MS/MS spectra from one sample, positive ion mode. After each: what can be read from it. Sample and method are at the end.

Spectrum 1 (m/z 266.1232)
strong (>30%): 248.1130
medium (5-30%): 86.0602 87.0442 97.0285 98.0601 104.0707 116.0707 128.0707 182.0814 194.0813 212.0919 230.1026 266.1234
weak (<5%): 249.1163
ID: Likely formula C10H19NO7 ([M+H]+, ion C10H20NO7+). Likely class: Carboxylic acids and derivatives. Estimated probability 0.99. Elutes at 0.3 min.
Annotated peaks: 266.1234 = C10H20NO7+ (precursor); 248.1130 = C10H18NO6+ (H2O lost); 230.1026 = C10H16NO5+ (2 H2O lost); 212.0919 = C10H14NO4+ (3 H2O lost); 194.0813 = C10H12NO3+ (H8O4 lost); 182.0814 = C9H12NO3+ (CH8O4 lost); 128.0707 = C6H10NO2+; 116.0707 = C5H10NO2+; 104.0707 = C4H10NO2+; 98.0601 = C5H8NO+; 97.0285 = C5H5O2+; 87.0442 = C4H7O2+; 86.0602 = C4H8NO+
Chance of each structure for C10H19NO7 [M+H]+: 0.30 1-[(3-carboxypropyl)amino]-1-deoxy-fructofuranose, O=C(O)CCCNCC1(O)OC(CO)C(O)C1O; 0.09 O=C(O)CCCNCC1(O)OCC(O)C(O)C1O; 0.06 O=C(O)CCCNC1C(O)OC(CO)C(O)C1O; 0.04 O=C(O)CCCNCC(=O)C(O)C(O)C(O)CO; 0.03 O=C(O)CCCNCC1OC(O)(CO)C(O)C1O; 0.48 none of these

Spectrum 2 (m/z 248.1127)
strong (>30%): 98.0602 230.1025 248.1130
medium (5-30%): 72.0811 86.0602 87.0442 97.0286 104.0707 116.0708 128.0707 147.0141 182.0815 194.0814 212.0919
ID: Composition C10H18NO6+; not identified further. Likely class: Carboxylic acids and derivatives. Estimated probability 1.00. Elutes at 0.3 min.
Annotated peaks: 248.1130 = C10H18NO6+ (precursor); 230.1025 = C10H16NO5+ (H2O lost); 212.0919 = C10H14NO4+ (2 H2O lost); 194.0814 = C10H12NO3+ (3 H2O lost); 182.0815 = C9H12NO3+ (CH6O3 lost); 128.0707 = C6H10NO2+; 116.0708 = C5H10NO2+; 104.0707 = C4H10NO2+; 98.0602 = C5H8NO+; 97.0286 = C5H5O2+; 87.0442 = C4H7O2+; 86.0602 = C4H8NO+; 72.0811 = C4H10N+

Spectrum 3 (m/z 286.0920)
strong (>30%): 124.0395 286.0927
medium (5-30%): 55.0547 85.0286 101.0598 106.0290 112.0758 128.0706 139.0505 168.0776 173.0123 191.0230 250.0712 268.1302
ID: Composition C12H16NO7+; not identified further. Estimated probability 1.00. Elutes at 0.4 min.
Annotated peaks: 286.0927 = C12H16NO7+ (precursor); 250.0712 = C12H12NO5+ (2 H2O lost); 168.0776 = C9H12O3+•; 128.0706 = C6H10NO2+; 124.0395 = C6H6NO2+; 112.0758 = C6H10NO+; 106.0290 = C6H4NO+; 101.0598 = C5H9O2+; 85.0286 = C4H5O2+; 55.0547 = C4H7+

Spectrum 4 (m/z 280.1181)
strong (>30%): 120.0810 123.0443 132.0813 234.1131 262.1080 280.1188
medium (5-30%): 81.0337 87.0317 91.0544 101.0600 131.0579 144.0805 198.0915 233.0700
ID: Composition C14H18NO5+; not identified further. Likely class: Carboxylic acids and derivatives. Estimated probability 0.99. Elutes at 0.5 min.
Annotated peaks: 280.1188 = C14H18NO5+ (precursor); 262.1080 = C14H16NO4+ (H2O lost); 234.1131 = C13H16NO3+ (CH2O2 lost); 198.0915 = C13H12NO+ (CH6O4 lost); 144.0805 = C10H10N+; 132.0813 = C9H10N+; 123.0443 = C7H7O2+; 120.0810 = C8H10N+; 101.0600 = C5H9O2+; 91.0544 = C7H7+; 81.0337 = C5H5O+

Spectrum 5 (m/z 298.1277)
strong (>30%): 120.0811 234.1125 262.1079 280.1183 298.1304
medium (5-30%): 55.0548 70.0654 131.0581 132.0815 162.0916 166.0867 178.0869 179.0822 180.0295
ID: Likely formula C14H19NO6 ([M+H]+, ion C14H20NO6+). Likely class: Carboxylic acids and derivatives. Estimated probability 0.90. Elutes at 0.5 min.
Annotated peaks: 298.1304 = C14H20NO6+ (precursor); 280.1183 = C14H18NO5+ (H2O lost); 262.1079 = C14H16NO4+ (2 H2O lost); 234.1125 = C13H16NO3+ (CH2O2 + H2O lost); 180.0295 = C8H6NO4+; 178.0869 = C10H12NO2+; 166.0867 = C9H12NO2+; 162.0916 = C10H12NO+; 132.0815 = C9H10N+; 120.0811 = C8H10N+; 70.0654 = C4H8N+; 55.0548 = C4H7+
Chance of each structure for C14H19NO6 [M+H]+: 0.24 O=C(O)C(Cc1ccccc1)NCC1(O)OCC(O)C1O; 0.19 O=C(O)C(Cc1ccccc1)NCC(=O)C(O)C(O)CO; 0.57 none of these

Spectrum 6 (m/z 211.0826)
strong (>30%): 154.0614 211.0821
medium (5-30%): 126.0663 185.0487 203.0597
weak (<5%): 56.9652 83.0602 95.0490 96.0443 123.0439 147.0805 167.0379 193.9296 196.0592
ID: Likely formula C8H10N4O3 ([M+H]+, ion C8H11N4O3+). Likely class: Imidazopyrimidines. Estimated probability 0.98. Elutes at 1.1 min.
Annotated peaks: 211.0821 = C8H11N4O3+ (precursor); 196.0592 = C7H8N4O3+•; 154.0614 = C6H8N3O2+ (C2H3NO lost); 126.0663 = C5H8N3O+ (C3H3NO2 lost); 96.0443 = C5H6NO+; 95.0490 = C6H7O+; 83.0602 = C4H7N2+
Chance of each structure for C8H10N4O3 [M+H]+: 0.14 1,3,7-trimethyluric acid, Cn1c(=O)c2c(nc(O)n2C)n(C)c1=O; 0.08 1,7,9-trimethyl-3H-purine-2,6,8-trione, Cn1c(=O)[nH]c2c(c1=O)n(C)c(=O)n2C; 0.06 1,3,9-trimethyluric acid, Cn1c(=O)c2[nH]c(=O)n(C)c2n(C)c1=O; 0.72 none of these

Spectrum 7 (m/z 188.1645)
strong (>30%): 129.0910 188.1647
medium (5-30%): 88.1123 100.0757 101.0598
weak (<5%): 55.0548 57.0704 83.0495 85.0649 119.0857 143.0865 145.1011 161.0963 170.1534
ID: Composition C10H22NO2+; not identified further. Estimated probability 0.99. Elutes at 1.4 min.
Annotated peaks: 188.1647 = C10H22NO2+ (precursor); 129.0910 = C7H13O2+ (C3H9N lost); 101.0598 = C5H9O2+ (C5H13N lost); 100.0757 = C5H10NO+ (C5H12O lost); 88.1123 = C5H14N+; 55.0548 = C4H7+

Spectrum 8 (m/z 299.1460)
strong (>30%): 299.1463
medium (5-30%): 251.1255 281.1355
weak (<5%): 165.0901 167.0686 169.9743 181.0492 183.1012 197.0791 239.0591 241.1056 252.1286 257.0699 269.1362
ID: Likely formula C13H24O6 ([M+Na]+, ion C13H24NaO6+). Estimated probability 0.92. Elutes at 1.5 min.
Annotated peaks: 299.1463 = C13H24NaO6+ (precursor); 281.1355 = C13H22NaO5+ (H2O lost); 269.1362 = C12H22NaO5+ (CH2O lost); 251.1255 = C12H20NaO4+ (CH4O2 lost); 241.1056 = C10H18NaO5+ (C3H6O lost); 197.0791 = C8H14NaO4+; 183.1012 = C10H15O3+; 167.0686 = C7H12NaO3+

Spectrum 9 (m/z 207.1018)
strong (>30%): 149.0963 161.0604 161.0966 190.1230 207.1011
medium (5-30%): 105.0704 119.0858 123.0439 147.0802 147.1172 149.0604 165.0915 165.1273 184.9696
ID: Composition C12H15O3+; not identified further. Estimated probability 1.00. Elutes at 1.7 min.
Annotated peaks: 207.1011 = C12H15O3+ (precursor); 165.0915 = C10H13O2+ (C2H2O lost); 161.0966 = C11H13O+ (CH2O2 lost); 161.0604 = C10H9O2+ (C2H6O lost); 149.0963 = C10H13O+ (C2H2O2 lost); 149.0604 = C9H9O2+ (C3H6O lost); 147.0802 = C10H11O+ (C2H4O2 lost); 123.0439 = C7H7O2+ (C5H8O lost); 119.0858 = C9H11+ (C3H4O3 lost); 105.0704 = C8H9+

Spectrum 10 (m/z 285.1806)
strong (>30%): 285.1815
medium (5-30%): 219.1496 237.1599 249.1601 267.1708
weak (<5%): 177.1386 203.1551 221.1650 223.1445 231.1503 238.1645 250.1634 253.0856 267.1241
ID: Likely formula C14H24N2O4 ([M+H]+, ion C14H25N2O4+). Estimated probability 0.93. Elutes at 2.1 min.
Annotated peaks: 285.1815 = C14H25N2O4+ (precursor); 267.1708 = C14H23N2O3+ (H2O lost); 249.1601 = C14H21N2O2+ (2 H2O lost); 237.1599 = C13H21N2O2+ (CH4O2 lost); 231.1503 = C14H19N2O+ (3 H2O lost); 221.1650 = C13H21N2O+ (CH2O2 + H2O lost); 219.1496 = C13H19N2O+ (CH6O3 lost); 177.1386 = C11H17N2+
Chance of each structure for C14H24N2O4 [M+H]+: 0.16 CC(C)(C)CCc1cn2c(n1)C(O)C(O)C(O)C2CO; 0.03 CCCCCCc1cnc(C(O)C(O)C(O)CO)cn1 (in silico); 0.81 none of these

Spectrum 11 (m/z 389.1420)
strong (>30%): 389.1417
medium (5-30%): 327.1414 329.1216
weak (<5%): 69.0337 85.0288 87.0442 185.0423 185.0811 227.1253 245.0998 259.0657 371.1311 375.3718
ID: Likely formula C15H26O10 ([M+Na]+, ion C15H26NaO10+). Estimated probability 0.94. Elutes at 2.1 min.
Annotated peaks: 389.1417 = C15H26NaO10+ (precursor); 371.1311 = C15H24NaO9+ (H2O lost); 329.1216 = C13H22NaO8+ (C2H4O2 lost); 327.1414 = C14H24NaO7+ (CH2O3 lost); 259.0657 = C7H15O10+; 245.0998 = C9H18NaO6+; 227.1253 = C10H20NaO4+; 185.0811 = C9H13O4+; 185.0423 = C6H10NaO5+; 87.0442 = C4H7O2+; 85.0288 = C4H5O2+; 69.0337 = C4H5O+
Chance of each structure for C15H26O10 [M+Na]+: 0.10 CC(C)OC1OC(COC(=O)CC(C)(O)CC(=O)O)C(O)C(O)C1O; 0.04 CC(C)OC1OC(CO)C(OC(=O)CC(C)(O)CC(=O)O)C(O)C1O; 0.86 none of these

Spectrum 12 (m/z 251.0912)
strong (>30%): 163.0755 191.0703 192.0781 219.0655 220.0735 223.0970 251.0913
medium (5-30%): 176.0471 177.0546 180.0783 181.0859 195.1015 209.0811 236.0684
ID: Composition C13H15O5+; not identified further. Estimated probability 1.00. Elutes at 2.1 min.
Annotated peaks: 251.0913 = C13H15O5+ (precursor); 236.0684 = C12H12O5+•; 223.0970 = C12H15O4+ (CO lost); 220.0735 = C12H12O4+•; 219.0655 = C12H11O4+ (CH4O lost); 209.0811 = C11H13O4+ (C2H2O lost); 195.1015 = C11H15O3+ (C2O2 lost); 192.0781 = C11H12O3+•; 191.0703 = C11H11O3+ (C2H4O2 lost); 181.0859 = C10H13O3+ (C3H2O2 lost); 180.0783 = C10H12O3+•; 177.0546 = C10H9O3+ (C3H6O2 lost); 176.0471 = C10H8O3+•; 163.0755 = C10H11O2+ (C3H4O3 lost)

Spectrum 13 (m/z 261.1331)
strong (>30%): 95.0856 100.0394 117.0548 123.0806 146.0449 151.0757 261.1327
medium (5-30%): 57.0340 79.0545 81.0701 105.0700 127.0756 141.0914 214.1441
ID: Composition C12H21O6+; not identified further. Estimated probability 0.99. Elutes at 2.2 min.
Annotated peaks: 261.1327 = C12H21O6+ (precursor); 151.0757 = C9H11O2+; 141.0914 = C8H13O2+; 127.0756 = C7H11O2+; 123.0806 = C8H11O+; 117.0548 = C5H9O3+; 105.0700 = C8H9+; 95.0856 = C7H11+; 81.0701 = C6H9+; 79.0545 = C6H7+; 57.0340 = C3H5O+

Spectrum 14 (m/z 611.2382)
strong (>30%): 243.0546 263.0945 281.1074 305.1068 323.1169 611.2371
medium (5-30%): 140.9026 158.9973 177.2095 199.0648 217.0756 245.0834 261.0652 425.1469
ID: Ion C33H34F3N2O6+; neutral C33H33F3N2O6, RDBE 17; structure open. Elutes at 2.4 min.
Annotated peaks: 611.2371 = C33H34F3N2O6+ (precursor); 425.1469 = C24H20F3N2O2+; 305.1068 = C22H13N2+; 281.1074 = C20H13N2+; 261.0652 = C16H9N2O2+; 217.0756 = C15H9N2+

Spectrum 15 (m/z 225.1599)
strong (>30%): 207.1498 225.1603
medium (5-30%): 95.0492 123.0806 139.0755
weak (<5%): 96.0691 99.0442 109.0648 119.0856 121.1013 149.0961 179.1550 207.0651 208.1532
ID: Likely formula C12H20N2O2 ([M+H]+, ion C12H21N2O2+). Estimated probability 0.97. Elutes at 2.4 min.
Annotated peaks: 225.1603 = C12H21N2O2+ (precursor); 207.1498 = C12H19N2O+ (H2O lost); 179.1550 = C11H19N2+ (CH2O2 lost); 149.0961 = C10H13O+ (C2H8N2O lost); 139.0755 = C8H11O2+ (C4H10N2 lost); 123.0806 = C8H11O+; 109.0648 = C7H9O+; 99.0442 = C5H7O2+; 95.0492 = C6H7O+

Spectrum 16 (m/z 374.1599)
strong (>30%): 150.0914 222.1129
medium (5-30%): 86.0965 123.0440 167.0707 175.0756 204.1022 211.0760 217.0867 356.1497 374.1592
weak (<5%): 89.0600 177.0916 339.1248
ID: Likely formula C20H23NO6 ([M+H]+, ion C20H24NO6+). Likely class: Flavonoids. Estimated probability 0.95. Elutes at 2.5 min.
Annotated peaks: 374.1592 = C20H24NO6+ (precursor); 356.1497 = C20H22NO5+ (H2O lost); 222.1129 = C12H16NO3+; 217.0867 = C13H13O3+; 211.0760 = C14H11O2+; 204.1022 = C12H14NO2+; 175.0756 = C11H11O2+; 167.0707 = C9H11O3+; 150.0914 = C9H12NO+; 123.0440 = C7H7O2+; 89.0600 = C4H9O2+; 86.0965 = C5H12N+
Chance of each structure for C20H23NO6 [M+H]+: 0.08 Oc1ccc(C2Oc3cc(O)c(C4CCCCN4)c(O)c3CC2O)cc1O (in silico); 0.04 Oc1ccc(C2Oc3c(c(O)cc(O)c3C3CCCCN3)CC2O)cc1O (in silico); 0.88 none of these

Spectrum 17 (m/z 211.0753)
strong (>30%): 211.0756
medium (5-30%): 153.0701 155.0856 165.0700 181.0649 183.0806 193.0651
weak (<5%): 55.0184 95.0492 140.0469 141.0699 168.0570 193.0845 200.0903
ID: Composition C14H11O2+; not identified further. Estimated probability 1.00. Elutes at 2.5 min.
Annotated peaks: 211.0756 = C14H11O2+ (precursor); 193.0651 = C14H9O+ (H2O lost); 183.0806 = C13H11O+ (CO lost); 181.0649 = C13H9O+ (CH2O lost); 168.0570 = C12H8O+•; 165.0700 = C13H9+ (CH2O2 lost); 155.0856 = C12H11+ (C2O2 lost); 153.0701 = C12H9+ (C2H2O2 lost); 141.0699 = C11H9+ (C3H2O2 lost); 95.0492 = C6H7O+; 55.0184 = C3H3O+

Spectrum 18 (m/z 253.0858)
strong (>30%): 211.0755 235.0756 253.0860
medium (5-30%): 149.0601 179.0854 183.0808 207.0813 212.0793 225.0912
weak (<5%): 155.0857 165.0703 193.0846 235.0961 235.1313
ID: Composition C16H13O3+; not identified further. Estimated probability 1.00. Elutes at 2.5 min.
Annotated peaks: 253.0860 = C16H13O3+ (precursor); 235.0756 = C16H11O2+ (H2O lost); 225.0912 = C15H13O2+ (CO lost); 211.0755 = C14H11O2+ (C2H2O lost); 207.0813 = C15H11O+ (CH2O2 lost); 183.0808 = C13H11O+ (C3H2O2 lost); 179.0854 = C14H11+ (C2H2O3 lost); 149.0601 = C9H9O2+

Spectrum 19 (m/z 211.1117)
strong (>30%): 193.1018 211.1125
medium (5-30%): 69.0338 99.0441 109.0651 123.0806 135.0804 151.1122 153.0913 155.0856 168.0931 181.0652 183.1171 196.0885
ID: Composition C15H15O+; not identified further. Estimated probability 1.00. Elutes at 2.6 min.
Annotated peaks: 211.1125 = C15H15O+ (precursor); 196.0885 = C14H12O+•; 193.1018 = C15H13+ (H2O lost); 183.1171 = C14H15+ (CO lost); 181.0652 = C13H9O+ (C2H6 lost); 168.0931 = C13H12+•; 155.0856 = C12H11+ (C3H4O lost); 135.0804 = C9H11O+ (C6H4 lost); 123.0806 = C8H11O+ (C7H4 lost); 109.0651 = C7H9O+; 69.0338 = C4H5O+

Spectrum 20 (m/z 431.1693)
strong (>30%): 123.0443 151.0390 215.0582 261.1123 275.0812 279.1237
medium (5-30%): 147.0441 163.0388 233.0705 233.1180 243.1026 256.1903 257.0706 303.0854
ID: Likely formula C23H26O8 ([M+H]+, ion C23H27O8+). Estimated probability 0.93. Elutes at 2.7 min.
Annotated peaks: 303.0854 = C16H15O6+; 279.1237 = C15H19O5+; 261.1123 = C15H17O4+; 243.1026 = C15H15O3+; 233.1180 = C14H17O3+; 163.0388 = C9H7O3+; 151.0390 = C8H7O3+; 147.0441 = C9H7O2+; 123.0443 = C7H7O2+

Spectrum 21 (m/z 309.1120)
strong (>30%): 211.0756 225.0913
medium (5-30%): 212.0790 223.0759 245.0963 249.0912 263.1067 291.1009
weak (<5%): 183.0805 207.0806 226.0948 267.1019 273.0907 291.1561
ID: Composition C19H17O4+; not identified further. Estimated probability 1.00. Elutes at 2.8 min.
Annotated peaks: 291.1009 = C19H15O3+ (H2O lost); 273.0907 = C19H13O2+ (2 H2O lost); 263.1067 = C18H15O2+ (CH2O2 lost); 249.0912 = C17H13O2+ (C2H4O2 lost); 245.0963 = C18H13O+ (CH2O2 + H2O lost); 225.0913 = C15H13O2+ (C4H4O2 lost); 223.0759 = C15H11O2+ (C4H6O2 lost); 211.0756 = C14H11O2+ (C5H6O2 lost)

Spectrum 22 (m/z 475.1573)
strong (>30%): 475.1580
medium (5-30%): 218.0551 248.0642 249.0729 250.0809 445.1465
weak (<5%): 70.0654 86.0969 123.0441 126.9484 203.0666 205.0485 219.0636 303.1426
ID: Likely formula C22H28O10 ([M+Na]+, ion C22H28NaO10+). Estimated probability 0.96. Elutes at 2.9 min.
Annotated peaks: 475.1580 = C22H28NaO10+ (precursor); 445.1465 = C21H26NaO9+ (CH2O lost); 250.0809 = C11H15NaO5+•; 249.0729 = C11H14NaO5+; 219.0636 = C10H12NaO4+; 218.0551 = C10H11NaO4+•; 123.0441 = C7H7O2+
Chance of each structure for C22H28O10 [M+Na]+: 0.11 COc1cc(C(O)C(CO)Oc2c(OC)cc(C(=O)CCO)cc2OC)cc(OC)c1O (in silico); 0.03 COc1cc(C(O)C(CO)Oc2c(OC)cc(C3OC3CO)cc2OC)cc(OC)c1O (in silico); 0.86 none of these

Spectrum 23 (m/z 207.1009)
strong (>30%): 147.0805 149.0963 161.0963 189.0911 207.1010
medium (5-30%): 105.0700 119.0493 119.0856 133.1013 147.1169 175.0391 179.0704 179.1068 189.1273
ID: Composition C12H15O3+; not identified further. Estimated probability 1.00. Elutes at 2.9 min.
Annotated peaks: 207.1010 = C12H15O3+ (precursor); 189.0911 = C12H13O2+ (H2O lost); 179.1068 = C11H15O2+ (CO lost); 179.0704 = C10H11O3+ (C2H4 lost); 161.0963 = C11H13O+ (CH2O2 lost); 149.0963 = C10H13O+ (C2H2O2 lost); 147.0805 = C10H11O+ (C2H4O2 lost); 133.1013 = C10H13+ (C2H2O3 lost); 119.0856 = C9H11+ (C3H4O3 lost); 119.0493 = C8H7O+ (C4H8O2 lost); 105.0700 = C8H9+

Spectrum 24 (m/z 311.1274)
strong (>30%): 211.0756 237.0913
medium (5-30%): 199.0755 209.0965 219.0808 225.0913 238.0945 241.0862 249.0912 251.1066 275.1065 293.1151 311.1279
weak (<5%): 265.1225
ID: Composition C19H19O4+; not identified further. Estimated probability 1.00. Elutes at 3.0 min.
Annotated peaks: 311.1279 = C19H19O4+ (precursor); 275.1065 = C19H15O2+ (2 H2O lost); 265.1225 = C18H17O2+ (CH2O2 lost); 251.1066 = C17H15O2+ (C2H4O2 lost); 249.0912 = C17H13O2+ (C2H6O2 lost); 241.0862 = C15H13O3+ (C4H6O lost); 237.0913 = C16H13O2+ (C3H6O2 lost); 225.0913 = C15H13O2+ (C4H6O2 lost); 219.0808 = C16H11O+ (C3H8O3 lost); 211.0756 = C14H11O2+; 209.0965 = C15H13O+; 199.0755 = C13H11O2+

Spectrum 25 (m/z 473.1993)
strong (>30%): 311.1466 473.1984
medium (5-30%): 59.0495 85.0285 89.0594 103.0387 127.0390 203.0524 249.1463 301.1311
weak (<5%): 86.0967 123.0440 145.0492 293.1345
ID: Likely formula C20H34O11 ([M+Na]+, ion C20H34NaO11+). Estimated probability 0.95. Elutes at 3.0 min.
Annotated peaks: 473.1984 = C20H34NaO11+ (precursor); 311.1466 = C14H24NaO6+; 249.1463 = C13H22NaO3+; 203.0524 = C6H12NaO6+; 145.0492 = C6H9O4+; 127.0390 = C6H7O3+; 123.0440 = C7H7O2+; 103.0387 = C4H7O3+; 89.0594 = C4H9O2+; 85.0285 = C4H5O2+; 59.0495 = C3H7O+

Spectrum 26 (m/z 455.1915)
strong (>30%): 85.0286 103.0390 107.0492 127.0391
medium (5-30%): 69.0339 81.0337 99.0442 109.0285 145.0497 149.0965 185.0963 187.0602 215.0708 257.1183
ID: Likely formula C22H30O10 ([M+H]+, ion C22H31O10+). Likely class: Saccharolipids. Estimated probability 0.93. Elutes at 3.0 min.
Annotated peaks: 257.1183 = C16H17O3+; 215.0708 = C13H11O3+; 187.0602 = C8H11O5+; 185.0963 = C13H13O+; 149.0965 = C10H13O+; 145.0497 = C6H9O4+; 127.0391 = C6H7O3+; 109.0285 = C6H5O2+; 107.0492 = C7H7O+; 103.0390 = C4H7O3+; 99.0442 = C5H7O2+; 85.0286 = C4H5O2+; 81.0337 = C5H5O+; 69.0339 = C4H5O+

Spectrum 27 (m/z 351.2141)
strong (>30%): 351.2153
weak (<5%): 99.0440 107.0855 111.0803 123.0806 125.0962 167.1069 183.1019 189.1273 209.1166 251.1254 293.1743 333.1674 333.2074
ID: Composition C20H31O5+; not identified further. Estimated probability 1.00. Elutes at 3.2 min.
Annotated peaks: 351.2153 = C20H31O5+ (precursor); 333.2074 = C20H29O4+ (H2O lost); 293.1743 = C17H25O4+ (C3H6O lost); 209.1166 = C12H17O3+; 189.1273 = C13H17O+; 183.1019 = C10H15O3+; 167.1069 = C10H15O2+; 123.0806 = C8H11O+; 111.0803 = C7H11O+; 107.0855 = C8H11+; 99.0440 = C5H7O2+

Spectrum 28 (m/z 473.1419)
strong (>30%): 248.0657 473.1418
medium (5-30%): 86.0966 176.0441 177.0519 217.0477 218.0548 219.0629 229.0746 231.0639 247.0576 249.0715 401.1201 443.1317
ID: Composition C22H26NaO10+; not identified further. Likely class: Organooxygen compounds. Estimated probability 0.99. Elutes at 3.2 min.
Annotated peaks: 473.1418 = C22H26NaO10+ (precursor); 443.1317 = C21H24NaO9+ (CH2O lost); 401.1201 = C19H22NaO8+ (C3H4O2 lost); 248.0657 = C11H13NaO5+•; 247.0576 = C11H12NaO5+; 231.0639 = C11H12NaO4+; 219.0629 = C10H12NaO4+; 218.0548 = C10H11NaO4+•; 217.0477 = C10H10NaO4+; 177.0519 = C8H10NaO3+

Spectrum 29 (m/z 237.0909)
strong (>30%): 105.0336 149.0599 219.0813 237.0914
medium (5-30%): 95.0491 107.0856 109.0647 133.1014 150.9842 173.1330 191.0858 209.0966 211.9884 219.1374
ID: Composition C16H13O2+; not identified further. Estimated probability 1.00. Elutes at 3.4 min.
Annotated peaks: 237.0914 = C16H13O2+ (precursor); 219.0813 = C16H11O+ (H2O lost); 209.0966 = C15H13O+ (CO lost); 191.0858 = C15H11+ (CH2O2 lost); 149.0599 = C9H9O2+ (C7H4 lost); 105.0336 = C7H5O+; 95.0491 = C6H7O+

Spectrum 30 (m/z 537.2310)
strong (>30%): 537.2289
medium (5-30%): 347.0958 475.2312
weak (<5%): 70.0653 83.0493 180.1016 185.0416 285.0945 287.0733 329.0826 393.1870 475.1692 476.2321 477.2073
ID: Likely formula C25H38O11 ([M+Na]+, ion C25H38NaO11+). Estimated probability 0.95. Elutes at 3.5 min.
Annotated peaks: 537.2289 = C25H38NaO11+ (precursor); 475.2312 = C24H36NaO8+ (CH2O3 lost); 393.1870 = C19H30NaO7+; 347.0958 = C12H20NaO10+; 287.0733 = C10H16NaO8+; 285.0945 = C11H18NaO7+; 185.0416 = C6H10NaO5+; 83.0493 = C5H7O+
Chance of each structure for C25H38O11 [M+Na]+: 0.15 CC1=CC(=O)CC(C)(C)C1C=CC(C)OC1OC(COC(=O)CC(C)(O)CC(=O)O)C(O)C(O)C1O (in silico); 0.85 none of these

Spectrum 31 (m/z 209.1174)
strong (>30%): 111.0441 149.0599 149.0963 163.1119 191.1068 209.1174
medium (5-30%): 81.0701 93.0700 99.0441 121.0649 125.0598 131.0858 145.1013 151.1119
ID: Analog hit: 5-(6-Methyl-6-hydroxyheptyl)furan-2(5H)-one | CC(C)(O)CCCCCC1C=CC(=O)O1 | [M+H-H2O]+ | delta +13.9793 | +O -H2. 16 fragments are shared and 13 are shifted. Ion formula C12H17O3+. The scaffold is a hypothesis. Elutes at 3.5 min.
Annotated peaks: 209.1174 = C12H17O3+ (precursor); 191.1068 = C12H15O2+ (H2O lost); 163.1119 = C11H15O+ (CH2O2 lost); 149.0963 = C10H13O+ (C2H4O2 lost); 149.0599 = C9H9O2+ (C3H8O lost); 131.0858 = C10H11+ (C2H6O3 lost); 125.0598 = C7H9O2+ (C5H8O lost); 121.0649 = C8H9O+ (C4H8O2 lost); 111.0441 = C6H7O2+ (C6H10O lost); 99.0441 = C5H7O2+; 93.0700 = C7H9+; 81.0701 = C6H9+

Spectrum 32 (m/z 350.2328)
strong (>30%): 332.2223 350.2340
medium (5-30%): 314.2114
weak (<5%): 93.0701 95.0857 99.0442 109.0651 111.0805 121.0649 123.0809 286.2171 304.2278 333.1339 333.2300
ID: Composition C20H32NO4+; not identified further. Estimated probability 1.00. Elutes at 3.6 min.
Annotated peaks: 350.2340 = C20H32NO4+ (precursor); 332.2223 = C20H30NO3+ (H2O lost); 314.2114 = C20H28NO2+ (2 H2O lost); 304.2278 = C19H30NO2+ (CH2O2 lost); 286.2171 = C19H28NO+ (CH2O2 + H2O lost); 99.0442 = C5H7O2+; 93.0701 = C7H9+

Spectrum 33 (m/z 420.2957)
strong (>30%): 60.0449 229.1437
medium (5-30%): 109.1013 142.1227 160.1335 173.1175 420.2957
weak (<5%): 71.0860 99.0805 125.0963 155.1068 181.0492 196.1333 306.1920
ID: Level 4: C21H41NO7 | [M+H]+. Elutes at 3.6 min.
Annotated peaks: 420.2957 = C21H42NO7+ (precursor); 229.1437 = C12H21O4+; 181.0492 = C9H9O4+; 173.1175 = C9H17O3+; 160.1335 = C8H18NO2+; 142.1227 = C8H16NO+; 109.1013 = C8H13+; 60.0449 = C2H6NO+

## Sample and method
Organism: Homo sapiens
MS platform: Q Exactive
Extract: 90% ethanol
Material: feces
Swab type: S3
Method: C18 RP-UHPLC Q Exactive positive
Study: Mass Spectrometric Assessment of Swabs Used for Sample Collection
Keywords: Swab, metabolomics, GNPS, feces
